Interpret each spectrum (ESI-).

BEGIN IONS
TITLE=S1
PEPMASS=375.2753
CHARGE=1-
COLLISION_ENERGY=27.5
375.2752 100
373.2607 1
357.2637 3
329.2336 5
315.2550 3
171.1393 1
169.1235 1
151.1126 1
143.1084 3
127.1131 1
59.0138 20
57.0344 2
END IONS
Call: Ion formula C20H39O6-; adduct and structure open.
Assigned peaks: 57.0344 C3H5O-; 59.0138 C2H3O2-; 143.1084 C8H15O2-; 315.2550 C18H35O4-; 329.2336 C18H33O5-; 375.2752 C20H39O6- (precursor)

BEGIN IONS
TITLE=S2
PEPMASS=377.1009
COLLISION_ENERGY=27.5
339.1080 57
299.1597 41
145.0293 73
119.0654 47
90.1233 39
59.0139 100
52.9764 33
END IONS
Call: Not annotated.

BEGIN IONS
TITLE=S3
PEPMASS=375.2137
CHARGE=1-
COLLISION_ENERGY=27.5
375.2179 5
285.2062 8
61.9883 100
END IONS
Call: Ion formula C17H31N2O7-; adduct and structure open.

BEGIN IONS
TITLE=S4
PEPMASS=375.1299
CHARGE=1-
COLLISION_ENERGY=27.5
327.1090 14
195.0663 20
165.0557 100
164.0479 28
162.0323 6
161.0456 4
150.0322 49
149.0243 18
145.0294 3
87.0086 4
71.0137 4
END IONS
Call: Likely formula C16H24O10 ([M-H]-, ion C16H23O10-). Class: Organooxygen compounds.
Candidates for C16H24O10 [M-H]-, with the chance of each: Guaiacylglycerol 2-glucoside, COc1cc(C(O)C(CO)OC2OC(CO)C(O)C(O)C2O)ccc1O, p=20%; COc1cc(C(CO)C(O)OC2OC(CO)C(O)C(O)C2O)ccc1O, p=5%; COc1cc(C(O)C(O)CO)ccc1OC1OC(CO)C(O)C(O)C1O, p=4%; something else, p=71%
Assigned peaks: 71.0137 C3H3O2-; 149.0243 C8H5O3-; 150.0322 C8H6O3-•; 164.0479 C9H8O3-•; 165.0557 C9H9O3-; 195.0663 C10H11O4-; 327.1090 C15H19O8-

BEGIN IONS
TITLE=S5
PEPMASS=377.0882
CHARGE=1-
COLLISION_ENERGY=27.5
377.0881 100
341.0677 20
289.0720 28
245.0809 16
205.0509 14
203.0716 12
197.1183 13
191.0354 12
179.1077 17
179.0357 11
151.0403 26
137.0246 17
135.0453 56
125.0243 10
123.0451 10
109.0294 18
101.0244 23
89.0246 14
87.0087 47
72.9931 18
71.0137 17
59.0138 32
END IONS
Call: Ion formula C18H17O9-; adduct and structure open.
Assigned peaks: 59.0138 C2H3O2-; 71.0137 C3H3O2-; 72.9931 C2HO3-; 87.0087 C3H3O3-; 89.0246 C3H5O3-; 101.0244 C4H5O3-; 109.0294 C6H5O2-; 123.0451 C7H7O2-; 125.0243 C6H5O3-; 135.0453 C8H7O2-; 137.0246 C7H5O3-; 151.0403 C8H7O3-; 179.0357 C9H7O4-; 191.0354 C10H7O4-; 203.0716 C12H11O3-; 205.0509 C11H9O4-; 289.0720 C15H13O6-; 341.0677 C18H13O7-; 377.0881 C18H17O9- (precursor)

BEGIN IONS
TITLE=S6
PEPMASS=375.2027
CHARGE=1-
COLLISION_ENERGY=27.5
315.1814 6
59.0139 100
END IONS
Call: Ion formula C18H31O8-; adduct and structure open.
Assigned peaks: 59.0139 C2H3O2-; 315.1814 C16H27O6-

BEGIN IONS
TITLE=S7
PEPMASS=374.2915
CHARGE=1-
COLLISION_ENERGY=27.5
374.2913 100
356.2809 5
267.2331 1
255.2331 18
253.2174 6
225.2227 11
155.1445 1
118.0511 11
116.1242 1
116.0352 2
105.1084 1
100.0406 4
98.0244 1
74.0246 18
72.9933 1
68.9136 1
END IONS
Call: Likely formula C20H41NO5 ([M-H]-, ion C20H40NO5-).
Assigned peaks: 72.9933 C2HO3-; 74.0246 C2H4NO2-; 98.0244 C4H4NO2-; 100.0406 C4H6NO2-; 116.0352 C4H6NO3-; 118.0511 C4H8NO3-; 155.1445 C10H19O-; 225.2227 C15H29O-; 253.2174 C16H29O2-; 255.2331 C16H31O2-; 267.2331 C17H31O2-; 356.2809 C20H38NO4-; 374.2913 C20H40NO5- (precursor)

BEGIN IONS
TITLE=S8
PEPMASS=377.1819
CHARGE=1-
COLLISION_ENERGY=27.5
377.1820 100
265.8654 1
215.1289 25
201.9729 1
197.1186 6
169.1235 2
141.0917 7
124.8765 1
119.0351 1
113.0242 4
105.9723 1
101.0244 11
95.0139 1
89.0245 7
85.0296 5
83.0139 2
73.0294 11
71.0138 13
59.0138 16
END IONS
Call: Ion formula C17H29O9-; adduct and structure open.
Assigned peaks: 59.0138 C2H3O2-; 71.0138 C3H3O2-; 73.0294 C3H5O2-; 83.0139 C4H3O2-; 85.0296 C4H5O2-; 89.0245 C3H5O3-; 95.0139 C5H3O2-; 101.0244 C4H5O3-; 113.0242 C5H5O3-; 119.0351 C4H7O4-; 141.0917 C8H13O2-; 169.1235 C10H17O2-; 197.1186 C11H17O3-; 215.1289 C11H19O4-; 377.1820 C17H29O9- (precursor)

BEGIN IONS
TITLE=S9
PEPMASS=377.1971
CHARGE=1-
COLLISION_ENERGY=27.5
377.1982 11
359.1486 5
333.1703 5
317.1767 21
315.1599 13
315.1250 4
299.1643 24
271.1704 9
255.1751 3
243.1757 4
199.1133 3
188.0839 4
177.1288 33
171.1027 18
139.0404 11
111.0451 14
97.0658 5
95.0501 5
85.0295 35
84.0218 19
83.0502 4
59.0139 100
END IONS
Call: Ion formula C21H29O6-; adduct and structure open.
Assigned peaks: 59.0139 C2H3O2-; 83.0502 C5H7O-; 85.0295 C4H5O2-; 95.0501 C6H7O-; 97.0658 C6H9O-; 111.0451 C6H7O2-; 139.0404 C7H7O3-; 171.1027 C9H15O3-; 177.1288 C12H17O-; 271.1704 C18H23O2-; 315.1599 C19H23O4-; 317.1767 C19H25O4-; 333.1703 C19H25O5-; 377.1982 C21H29O6- (precursor)

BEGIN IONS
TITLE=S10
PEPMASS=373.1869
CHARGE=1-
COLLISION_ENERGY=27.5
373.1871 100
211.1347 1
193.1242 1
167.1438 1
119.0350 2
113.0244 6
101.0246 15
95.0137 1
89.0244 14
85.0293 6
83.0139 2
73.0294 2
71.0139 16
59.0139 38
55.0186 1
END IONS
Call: [M-H]-, C18H30O8, CCC=CCC1C(CC(=O)O)CCC1OC1OC(CO)C(O)C(O)C1O, 2-[2-[(Z)-pent-2-enyl]-3-[3,4,5-trihydroxy-6-(hydroxymethyl)oxan-2-yl]oxycyclopentyl]acetic acid [level 2] Stereochemistry is not determined. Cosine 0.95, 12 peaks.
Assigned peaks: 55.0186 C3H3O-; 59.0139 C2H3O2-; 71.0139 C3H3O2-; 73.0294 C3H5O2-; 83.0139 C4H3O2-; 85.0293 C4H5O2-; 89.0244 C3H5O3-; 95.0137 C5H3O2-; 101.0246 C4H5O3-; 113.0244 C5H5O3-; 119.0350 C4H7O4-; 193.1242 C12H17O2-; 211.1347 C12H19O3-; 373.1871 C18H29O8- (precursor)

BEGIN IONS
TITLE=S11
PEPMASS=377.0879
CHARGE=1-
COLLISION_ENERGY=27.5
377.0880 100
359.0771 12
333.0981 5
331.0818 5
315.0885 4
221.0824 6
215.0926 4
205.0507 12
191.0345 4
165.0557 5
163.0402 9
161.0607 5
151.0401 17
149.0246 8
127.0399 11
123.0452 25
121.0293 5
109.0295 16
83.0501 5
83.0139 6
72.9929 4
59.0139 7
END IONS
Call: Ion formula C18H17O9-; adduct and structure open.
Assigned peaks: 59.0139 C2H3O2-; 72.9929 C2HO3-; 83.0139 C4H3O2-; 83.0501 C5H7O-; 109.0295 C6H5O2-; 121.0293 C7H5O2-; 123.0452 C7H7O2-; 127.0399 C6H7O3-; 149.0246 C8H5O3-; 151.0401 C8H7O3-; 161.0607 C10H9O2-; 163.0402 C9H7O3-; 165.0557 C9H9O3-; 191.0345 C10H7O4-; 205.0507 C11H9O4-; 221.0824 C12H13O4-; 315.0885 C17H15O6-; 331.0818 C17H15O7-; 333.0981 C17H17O7-; 359.0771 C18H15O8-; 377.0880 C18H17O9- (precursor)

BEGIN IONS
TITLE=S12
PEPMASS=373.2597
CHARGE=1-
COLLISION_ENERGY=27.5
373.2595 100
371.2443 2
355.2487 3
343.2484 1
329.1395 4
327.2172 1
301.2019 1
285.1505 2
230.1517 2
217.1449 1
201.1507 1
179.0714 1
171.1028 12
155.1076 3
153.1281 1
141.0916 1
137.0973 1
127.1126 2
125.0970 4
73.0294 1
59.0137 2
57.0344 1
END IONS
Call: Likely formula C20H38O6 ([M-H]-, ion C20H37O6-).
Assigned peaks: 57.0344 C3H5O-; 59.0137 C2H3O2-; 73.0294 C3H5O2-; 125.0970 C8H13O-; 127.1126 C8H15O-; 137.0973 C9H13O-; 141.0916 C8H13O2-; 153.1281 C10H17O-; 155.1076 C9H15O2-; 171.1028 C9H15O3-; 179.0714 C10H11O3-; 201.1507 C11H21O3-; 217.1449 C11H21O4-; 301.2019 C16H29O5-; 327.2172 C18H31O5-; 343.2484 C19H35O5-; 355.2487 C20H35O5-; 373.2595 C20H37O6- (precursor)

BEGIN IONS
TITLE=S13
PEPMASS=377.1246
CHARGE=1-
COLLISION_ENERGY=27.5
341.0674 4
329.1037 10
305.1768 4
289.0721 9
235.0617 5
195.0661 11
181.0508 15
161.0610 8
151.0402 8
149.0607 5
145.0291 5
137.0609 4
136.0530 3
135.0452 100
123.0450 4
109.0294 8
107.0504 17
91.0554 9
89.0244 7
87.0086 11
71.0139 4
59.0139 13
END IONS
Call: Likely formula C19H22O8 ([M-H]-, ion C19H21O8-).
Assigned peaks: 59.0139 C2H3O2-; 87.0086 C3H3O3-; 89.0244 C3H5O3-; 91.0554 C7H7-; 107.0504 C7H7O-; 109.0294 C6H5O2-; 123.0450 C7H7O2-; 135.0452 C8H7O2-; 137.0609 C8H9O2-; 145.0291 C9H5O2-; 149.0607 C9H9O2-; 151.0402 C8H7O3-; 161.0610 C10H9O2-; 181.0508 C9H9O4-; 195.0661 C10H11O4-; 235.0617 C12H11O5-; 289.0721 C15H13O6-; 329.1037 C18H17O6-

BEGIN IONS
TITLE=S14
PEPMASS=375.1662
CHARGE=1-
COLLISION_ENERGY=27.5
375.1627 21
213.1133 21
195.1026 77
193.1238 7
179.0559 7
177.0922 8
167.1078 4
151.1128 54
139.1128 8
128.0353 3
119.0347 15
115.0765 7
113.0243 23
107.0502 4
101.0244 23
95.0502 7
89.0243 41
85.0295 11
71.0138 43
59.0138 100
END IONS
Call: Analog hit: 12:4+3O fatty acyl hexoside | O=C(O)CC1CCC(=O)C1CC=CCCOC1OC(CO)C(O)C(O)C1O | [M-H]- | delta -12.0000 | -C. (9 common, 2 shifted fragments) Likely C17H28O9, observed as [M-H]-. The scaffold is a hypothesis. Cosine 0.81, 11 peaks.
Assigned peaks: 59.0138 C2H3O2-; 71.0138 C3H3O2-; 85.0295 C4H5O2-; 89.0243 C3H5O3-; 101.0244 C4H5O3-; 113.0243 C5H5O3-; 119.0347 C4H7O4-; 151.1128 C10H15O-; 195.1026 C11H15O3-; 375.1627 C17H27O9- (precursor)

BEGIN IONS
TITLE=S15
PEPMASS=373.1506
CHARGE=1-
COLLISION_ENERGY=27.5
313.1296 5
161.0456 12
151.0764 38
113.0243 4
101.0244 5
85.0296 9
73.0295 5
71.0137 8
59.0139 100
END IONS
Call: Ion formula C17H25O9-; adduct and structure open.
Assigned peaks: 59.0139 C2H3O2-; 71.0137 C3H3O2-; 73.0295 C3H5O2-; 85.0296 C4H5O2-; 101.0244 C4H5O3-; 113.0243 C5H5O3-; 151.0764 C9H11O2-; 161.0456 C6H9O5-; 313.1296 C15H21O7-

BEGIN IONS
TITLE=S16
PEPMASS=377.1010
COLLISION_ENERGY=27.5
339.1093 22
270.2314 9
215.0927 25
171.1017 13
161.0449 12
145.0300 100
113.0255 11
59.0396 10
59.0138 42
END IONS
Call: No confident match or formula.

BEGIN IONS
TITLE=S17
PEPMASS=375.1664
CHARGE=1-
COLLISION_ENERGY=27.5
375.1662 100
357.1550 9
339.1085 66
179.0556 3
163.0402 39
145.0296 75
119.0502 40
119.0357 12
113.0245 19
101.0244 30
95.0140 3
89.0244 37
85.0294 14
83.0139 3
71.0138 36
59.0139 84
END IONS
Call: Likely formula C17H28O9 ([M-H]-, ion C17H27O9-).
Candidates, with the chance of each: Picrocrocin, CC1=C(C=O)C(C)(C)CC(OC2OC(CO)C(O)C(O)C2O)C1 as [M+HCOO]-, p=12%; O=C(O)CC1CCC(O)C1CC=CCOC1OC(CO)C(O)C(O)C1O as [M-H]-, p=5%; O=C(O)CCCC(=O)CCC=CCCOC1OC(CO)C(O)C(O)C1O as [M-H]-, p=5%; something else, p=78%
Assigned peaks: 59.0139 C2H3O2-; 71.0138 C3H3O2-; 83.0139 C4H3O2-; 85.0294 C4H5O2-; 89.0244 C3H5O3-; 101.0244 C4H5O3-; 113.0245 C5H5O3-; 119.0357 C4H7O4-; 119.0502 C8H7O-; 145.0296 C9H5O2-; 163.0402 C9H7O3-; 357.1550 C17H25O8-; 375.1662 C17H27O9- (precursor)

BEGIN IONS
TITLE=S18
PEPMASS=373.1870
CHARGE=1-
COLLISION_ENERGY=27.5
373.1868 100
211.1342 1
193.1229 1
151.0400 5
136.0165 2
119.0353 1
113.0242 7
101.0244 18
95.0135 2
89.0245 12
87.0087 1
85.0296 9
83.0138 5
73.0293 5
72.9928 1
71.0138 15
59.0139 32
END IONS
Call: 2-[2-[(Z)-pent-2-enyl]-3-[3,4,5-trihydroxy-6-(hydroxymethyl)oxan-2-yl]oxycyclopentyl]acetic acid, C18H30O8, [M-H]-, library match (level 2). SMILES C(C=CCC)C1C(CC(=O)O)CCC1OC1OC(CO)C(O)C(O)C1O No standard was run, so an isomer is possible. Compound class: Fatty Acyls. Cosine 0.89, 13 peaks.
Assigned peaks: 59.0139 C2H3O2-; 71.0138 C3H3O2-; 72.9928 C2HO3-; 73.0293 C3H5O2-; 83.0138 C4H3O2-; 85.0296 C4H5O2-; 87.0087 C3H3O3-; 89.0245 C3H5O3-; 95.0135 C5H3O2-; 101.0244 C4H5O3-; 113.0242 C5H5O3-; 119.0353 C4H7O4-; 193.1229 C12H17O2-; 211.1342 C12H19O3-; 373.1868 C18H29O8- (precursor)

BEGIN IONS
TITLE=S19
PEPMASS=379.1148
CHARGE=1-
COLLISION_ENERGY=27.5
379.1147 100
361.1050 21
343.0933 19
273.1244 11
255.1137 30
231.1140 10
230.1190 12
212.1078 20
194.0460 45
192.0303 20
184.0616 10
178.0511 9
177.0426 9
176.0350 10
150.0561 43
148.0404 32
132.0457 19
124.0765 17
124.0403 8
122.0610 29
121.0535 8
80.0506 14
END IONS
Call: Likely formula C17H20N2O8 ([M-H]-, ion C17H19N2O8-).
Assigned peaks: 80.0506 C5H6N-; 121.0535 C7H7NO-•; 122.0610 C7H8NO-; 124.0403 C6H6NO2-; 124.0765 C7H10NO-; 132.0457 C8H6NO-; 148.0404 C8H6NO2-; 150.0561 C8H8NO2-; 176.0350 C9H6NO3-; 177.0426 C9H7NO3-•; 178.0511 C9H8NO3-; 184.0616 C8H10NO4-; 192.0303 C9H6NO4-; 194.0460 C9H8NO4-; 212.1078 C14H14NO-; 230.1190 C14H16NO2-; 231.1140 C13H15N2O2-; 255.1137 C15H15N2O2-; 273.1244 C15H17N2O3-; 343.0933 C17H15N2O6-; 361.1050 C17H17N2O7-; 379.1147 C17H19N2O8- (precursor)

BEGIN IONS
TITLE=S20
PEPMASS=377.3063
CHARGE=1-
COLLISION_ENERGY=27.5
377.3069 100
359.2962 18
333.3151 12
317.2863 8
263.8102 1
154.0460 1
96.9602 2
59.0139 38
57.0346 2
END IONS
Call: Ion formula C24H41O3-; adduct and structure open.
Assigned peaks: 57.0346 C3H5O-; 59.0139 C2H3O2-; 317.2863 C22H37O-; 359.2962 C24H39O2-; 377.3069 C24H41O3- (precursor)

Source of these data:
Source given for the study: Taxus wallichiana var. chinensis
Instrument: Q Exactive
Project: Reference metabolome of Taxus wallichiana var. chinensis, several tissues, redundant spectra removed
